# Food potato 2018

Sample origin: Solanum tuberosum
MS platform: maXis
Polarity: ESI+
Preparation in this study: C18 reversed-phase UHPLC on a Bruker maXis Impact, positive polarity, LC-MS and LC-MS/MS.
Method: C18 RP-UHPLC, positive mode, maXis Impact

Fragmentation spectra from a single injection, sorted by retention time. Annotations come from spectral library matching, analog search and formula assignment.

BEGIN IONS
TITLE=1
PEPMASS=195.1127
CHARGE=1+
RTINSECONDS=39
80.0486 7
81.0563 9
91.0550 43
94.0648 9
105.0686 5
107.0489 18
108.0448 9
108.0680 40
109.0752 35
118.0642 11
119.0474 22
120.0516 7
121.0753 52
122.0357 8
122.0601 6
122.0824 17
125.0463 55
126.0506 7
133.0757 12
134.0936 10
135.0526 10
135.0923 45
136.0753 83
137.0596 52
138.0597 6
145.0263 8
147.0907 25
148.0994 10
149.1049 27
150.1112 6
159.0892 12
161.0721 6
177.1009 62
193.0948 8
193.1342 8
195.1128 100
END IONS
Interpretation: Ion C10H15N2O2+, likely [M+H]+ of C10H14N2O2; structure open. (p = 0.94).
Peak assignments: m/z 195.1128 C10H15N2O2+ precursor | m/z 177.1009 C10H13N2O+ | m/z 159.0892 C10H11N2+ | m/z 149.1049 C9H13N2+ | m/z 147.0907 C9H11N2+ | m/z 137.0596 C8H9O2+ | m/z 136.0753 C8H10NO+ | m/z 135.0923 C8H11N2+ | m/z 133.0757 C8H9N2+ | m/z 122.0601 C7H8NO+ | m/z 121.0753 C7H9N2+ | m/z 119.0474 C8H7O+ | m/z 118.0642 C8H8N+ | m/z 109.0752 C6H9N2+ | m/z 108.0448 C6H6NO+ | m/z 107.0489 C7H7O+ | m/z 105.0686 C8H9+ | m/z 94.0648 C6H8N+ | m/z 91.0550 C7H7+ | m/z 80.0486 C5H6N+

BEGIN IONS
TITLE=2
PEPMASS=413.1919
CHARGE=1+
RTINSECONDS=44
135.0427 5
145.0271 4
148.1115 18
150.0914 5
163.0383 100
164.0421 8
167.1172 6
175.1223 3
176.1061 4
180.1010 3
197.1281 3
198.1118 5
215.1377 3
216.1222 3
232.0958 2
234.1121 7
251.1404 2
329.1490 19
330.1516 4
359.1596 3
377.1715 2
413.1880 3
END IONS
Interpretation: Ion C19H29N2O8+, likely [M+H]+ of C19H28N2O8; structure open. (p = 0.96).
Peak assignments: m/z 413.1880 C19H29N2O8+ precursor | m/z 329.1490 C18H21N2O4+ | m/z 234.1121 C13H16NO3+ | m/z 198.1118 C10H16NO3+ | m/z 167.1172 C9H15N2O+ | m/z 163.0383 C9H7O3+ | m/z 150.0914 C9H12NO+ | m/z 148.1115 C10H14N+ | m/z 135.0427 C8H7O2+
Candidates for C19H28N2O8 [M+H]+, with the chance of each: O=C(C=Cc1ccc(O)c(O)c1)NCCCCNCC(=O)C(O)C(O)C(O)CO (in silico): 18% | none of these: 82%

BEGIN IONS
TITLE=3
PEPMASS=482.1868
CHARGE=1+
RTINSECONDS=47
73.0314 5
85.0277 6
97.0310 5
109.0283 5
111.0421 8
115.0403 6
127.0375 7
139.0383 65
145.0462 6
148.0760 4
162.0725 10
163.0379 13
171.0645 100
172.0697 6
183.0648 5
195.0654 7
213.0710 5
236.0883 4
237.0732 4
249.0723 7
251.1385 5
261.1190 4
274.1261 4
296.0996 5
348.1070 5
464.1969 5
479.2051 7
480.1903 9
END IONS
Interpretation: Ion C19H32NO13+, likely [M+NH4]+ of C19H28O13; structure open. Class: Organooxygen compounds. (p = 0.96).
Peak assignments: m/z 348.1070 C17H18NO7+ | m/z 249.0723 C13H13O5+ | m/z 237.0732 C12H13O5+ | m/z 195.0654 C10H11O4+ | m/z 183.0648 C9H11O4+ | m/z 171.0645 C8H11O4+ | m/z 163.0379 C9H7O3+ | m/z 139.0383 C7H7O3+ | m/z 127.0375 C6H7O3+ | m/z 111.0421 C6H7O2+ | m/z 109.0283 C6H5O2+ | m/z 85.0277 C4H5O2+
Candidates for C19H28O13 [M+NH4]+, with the chance of each: COc1cc(OC2OC(COC3OCC(O)C(O)C3O)C(O)C(O)C2O)cc(OC)c1O (in silico): 15% | COc1cc(O)cc(OC)c1OC1OC(COC2OCC(O)C(O)C2O)C(O)C(O)C1O: 8% | none of these: 77%

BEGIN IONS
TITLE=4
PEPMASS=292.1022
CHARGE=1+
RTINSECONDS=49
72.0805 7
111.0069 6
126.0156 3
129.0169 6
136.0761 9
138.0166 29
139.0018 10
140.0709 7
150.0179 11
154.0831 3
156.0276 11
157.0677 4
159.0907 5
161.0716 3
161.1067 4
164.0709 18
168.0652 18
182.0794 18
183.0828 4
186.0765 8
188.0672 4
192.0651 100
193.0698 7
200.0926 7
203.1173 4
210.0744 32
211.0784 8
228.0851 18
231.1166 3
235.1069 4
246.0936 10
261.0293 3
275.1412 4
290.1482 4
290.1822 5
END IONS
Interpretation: Ion C11H18NO8+, likely [M+H]+ of C11H17NO8; structure open. (p = 0.99).
Peak assignments: m/z 246.0936 C10H16NO6+ | m/z 228.0851 C10H14NO5+ | m/z 210.0744 C10H12NO4+ | m/z 192.0651 C10H10NO3+ | m/z 186.0765 C8H12NO4+ | m/z 182.0794 C9H12NO3+ | m/z 168.0652 C8H10NO3+ | m/z 164.0709 C9H10NO2+ | m/z 156.0276 C6H6NO4+ | m/z 150.0179 C7H4NO3+ | m/z 140.0709 C7H10NO2+ | m/z 138.0166 C6H4NO3+ | m/z 136.0761 C8H10NO+ | m/z 129.0169 C5H5O4+ | m/z 111.0069 C5H3O3+ | m/z 72.0805 C4H10N+
Candidates for C11H17NO8 [M+H]+, with the chance of each: CC(C)C(NC(=O)CC(O)(CC(=O)O)C(=O)O)C(=O)O (in silico): 10% | CC(C)C(NC(=O)C(O)(CC(=O)O)CC(=O)O)C(=O)O (in silico): 8% | none of these: 82%

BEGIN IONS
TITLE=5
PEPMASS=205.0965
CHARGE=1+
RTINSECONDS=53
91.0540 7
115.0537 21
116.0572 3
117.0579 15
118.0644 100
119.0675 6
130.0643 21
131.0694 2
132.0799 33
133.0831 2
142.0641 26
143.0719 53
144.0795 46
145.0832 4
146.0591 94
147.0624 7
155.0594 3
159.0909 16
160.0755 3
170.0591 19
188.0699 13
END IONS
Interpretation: Level 2: Tryptophan | C11H12N2O2 | [M+H]+ | NC(Cc1c[nH]c2ccccc12)C(=O)O Stereochemistry is not determined.
Peak assignments: m/z 188.0699 C11H10NO2+ | m/z 170.0591 C11H8NO+ | m/z 159.0909 C10H11N2+ tryptophan immonium | m/z 146.0591 C9H8NO+ | m/z 144.0795 C10H10N+ | m/z 142.0641 C10H8N+ | m/z 132.0799 C9H10N+ (piece *Cc1c[nH]c2ccccc12) | m/z 130.0643 C9H8N+ indolylmethyl (quinolinium) | m/z 118.0644 C8H8N+ (piece *c1c[nH]c2ccccc12) | m/z 115.0537 C9H7+ | m/z 91.0540 C7H7+

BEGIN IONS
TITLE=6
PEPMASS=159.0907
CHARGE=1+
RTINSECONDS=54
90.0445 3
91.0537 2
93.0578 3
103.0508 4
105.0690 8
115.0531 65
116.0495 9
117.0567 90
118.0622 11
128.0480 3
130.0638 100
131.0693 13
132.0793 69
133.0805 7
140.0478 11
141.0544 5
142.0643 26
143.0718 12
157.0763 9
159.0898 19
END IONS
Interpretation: Ion C10H11N2+, likely [M+H]+ of C10H10N2; structure open. (p = 0.94).
Peak assignments: m/z 159.0898 C10H11N2+ precursor | m/z 142.0643 C10H8N+ | m/z 132.0793 C9H10N+ | m/z 130.0638 C9H8N+ | m/z 116.0495 C8H6N+ | m/z 115.0531 C9H7+ | m/z 105.0690 C8H9+
Candidates for C10H10N2 [M+H]+, with the chance of each: 1,2,3,4-tetrahydropyrrolo[2,3-b]indole, c1ccc2c3c([nH]c2c1)NCC3: 39% | 3-(aziridin-2-yl)-1H-indole, c1ccc2c(C3CN3)c[nH]c2c1: 10% | 2-(1H-indol-3-yl)ethanimine, N=CCc1c[nH]c2ccccc12: 6% | none of these: 45%

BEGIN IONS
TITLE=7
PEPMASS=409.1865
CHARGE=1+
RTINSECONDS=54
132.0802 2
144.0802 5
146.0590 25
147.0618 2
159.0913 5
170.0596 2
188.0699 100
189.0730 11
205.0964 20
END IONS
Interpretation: The ion is C22H25N4O4+. (p = 0.99).
Peak assignments: m/z 205.0964 C11H13N2O2+ | m/z 188.0699 C11H10NO2+ | m/z 159.0913 C10H11N2+ | m/z 146.0590 C9H8NO+ | m/z 144.0802 C10H10N+
Candidates for C11H12N2O2 [2M+H]+, with the chance of each: Tryptophan, NC(Cc1c[nH]c2ccccc12)C(=O)O: 30% | none of these: 70%

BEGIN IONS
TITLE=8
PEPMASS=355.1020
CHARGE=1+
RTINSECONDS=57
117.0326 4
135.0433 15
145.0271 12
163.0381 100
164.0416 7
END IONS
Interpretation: Chlorogenic Acid, C16H18O9, [M+H]+, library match (level 2). SMILES O=C(C=Cc1ccc(O)c(O)c1)OC1CC(O)(C(=O)O)CC(O)C1O The isomer Cryptochlorogenic acid (O=C(C=Cc1ccc(O)c(O)c1)OC1C(O)CC(O)(C(=O)O)CC1O) fits about as well.
Peak assignments: m/z 163.0381 C9H7O3+ | m/z 145.0271 C9H5O2+ | m/z 135.0433 C8H7O2+ | m/z 117.0326 C8H5O+

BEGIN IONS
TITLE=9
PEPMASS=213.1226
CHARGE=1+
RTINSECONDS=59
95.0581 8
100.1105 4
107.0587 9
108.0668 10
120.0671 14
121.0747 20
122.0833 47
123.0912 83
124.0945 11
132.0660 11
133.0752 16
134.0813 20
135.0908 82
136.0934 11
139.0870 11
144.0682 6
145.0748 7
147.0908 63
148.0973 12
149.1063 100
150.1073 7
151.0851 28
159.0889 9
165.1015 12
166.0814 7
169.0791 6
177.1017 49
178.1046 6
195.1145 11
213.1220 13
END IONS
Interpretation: Ion C10H17N2O3+, likely [M+H]+ of C10H16N2O3; structure open. (p = 0.98).
Peak assignments: m/z 213.1220 C10H17N2O3+ precursor | m/z 177.1017 C10H13N2O+ | m/z 165.1015 C9H13N2O+ | m/z 159.0889 C10H11N2+ | m/z 151.0851 C8H11N2O+ | m/z 149.1063 C9H13N2+ | m/z 148.0973 C6H14NO3+ | m/z 147.0908 C9H11N2+ | m/z 145.0748 C9H9N2+ | m/z 139.0870 C7H11N2O+ | m/z 135.0908 C8H11N2+ | m/z 134.0813 C5H12NO3+ | m/z 133.0752 C8H9N2+ | m/z 132.0660 C5H10NO3+ | m/z 123.0912 C7H11N2+ | m/z 121.0747 C7H9N2+ | m/z 107.0587 C6H7N2+ | m/z 100.1105 C6H14N+ | m/z 95.0581 C5H7N2+
Candidates for C10H16N2O3 [M+H]+, with the chance of each: 4-(5,6-dimethylpyrazin-2-yl)butane-1,2,3-triol, Cc1ncc(CC(O)C(O)CO)nc1C: 13% | Cc1cnc(C)c(CC(O)C(O)CO)n1 (in silico): 6% | Cc1cnc(CC(O)C(O)CO)c(C)n1 (in silico): 3% | none of these: 78%

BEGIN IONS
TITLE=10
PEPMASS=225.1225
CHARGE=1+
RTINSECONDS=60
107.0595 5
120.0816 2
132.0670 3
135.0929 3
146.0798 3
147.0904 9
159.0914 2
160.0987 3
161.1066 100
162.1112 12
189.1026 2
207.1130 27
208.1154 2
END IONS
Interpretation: Ion C11H17N2O3+, likely [M+H]+ of C11H16N2O3; structure open. (p = 0.99).
Peak assignments: m/z 207.1130 C11H15N2O2+ | m/z 161.1066 C10H13N2+ | m/z 147.0904 C9H11N2+ | m/z 107.0595 C6H7N2+

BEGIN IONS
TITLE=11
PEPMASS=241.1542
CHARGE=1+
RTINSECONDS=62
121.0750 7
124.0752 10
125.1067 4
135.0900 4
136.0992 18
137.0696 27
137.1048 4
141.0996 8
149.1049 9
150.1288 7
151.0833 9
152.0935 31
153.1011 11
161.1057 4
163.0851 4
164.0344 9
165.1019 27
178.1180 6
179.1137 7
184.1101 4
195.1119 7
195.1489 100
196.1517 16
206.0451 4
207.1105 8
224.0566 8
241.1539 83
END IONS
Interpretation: Ion C12H21N2O3+, likely [M+H]+ of C12H20N2O3; structure open. (p = 0.95).
Peak assignments: m/z 241.1539 C12H21N2O3+ precursor | m/z 207.1105 C11H15N2O2+ | m/z 195.1489 C11H19N2O+ | m/z 195.1119 C10H15N2O2+ | m/z 165.1019 C9H13N2O+ | m/z 161.1057 C10H13N2+ | m/z 153.1011 C8H13N2O+ | m/z 149.1049 C9H13N2+ | m/z 141.0996 C7H13N2O+ | m/z 137.0696 C7H9N2O+ | m/z 135.0900 C8H11N2+ | m/z 125.1067 C7H13N2+ | m/z 124.0752 C7H10NO+ | m/z 121.0750 C7H9N2+

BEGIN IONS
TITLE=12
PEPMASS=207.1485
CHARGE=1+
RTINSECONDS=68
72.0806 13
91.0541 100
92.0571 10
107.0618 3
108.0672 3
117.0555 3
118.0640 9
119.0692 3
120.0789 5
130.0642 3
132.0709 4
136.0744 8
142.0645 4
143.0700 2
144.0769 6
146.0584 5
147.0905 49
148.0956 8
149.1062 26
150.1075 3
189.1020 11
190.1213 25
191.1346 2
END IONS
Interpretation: Ion C12H19N2O+, likely [M+H]+ of C12H18N2O; structure open. (p = 0.98).
Peak assignments: m/z 190.1213 C12H16NO+ | m/z 149.1062 C9H13N2+ | m/z 147.0905 C9H11N2+ | m/z 136.0744 C8H10NO+ | m/z 120.0789 C8H10N+ | m/z 118.0640 C8H8N+ | m/z 91.0541 C7H7+ | m/z 72.0806 C4H10N+
Candidates for C12H18N2O [M+H]+, with the chance of each: N-(4-aminobutyl)-2-phenylacetamide, NCCCCNC(=O)Cc1ccccc1 (in silico): 17% | none of these: 83%
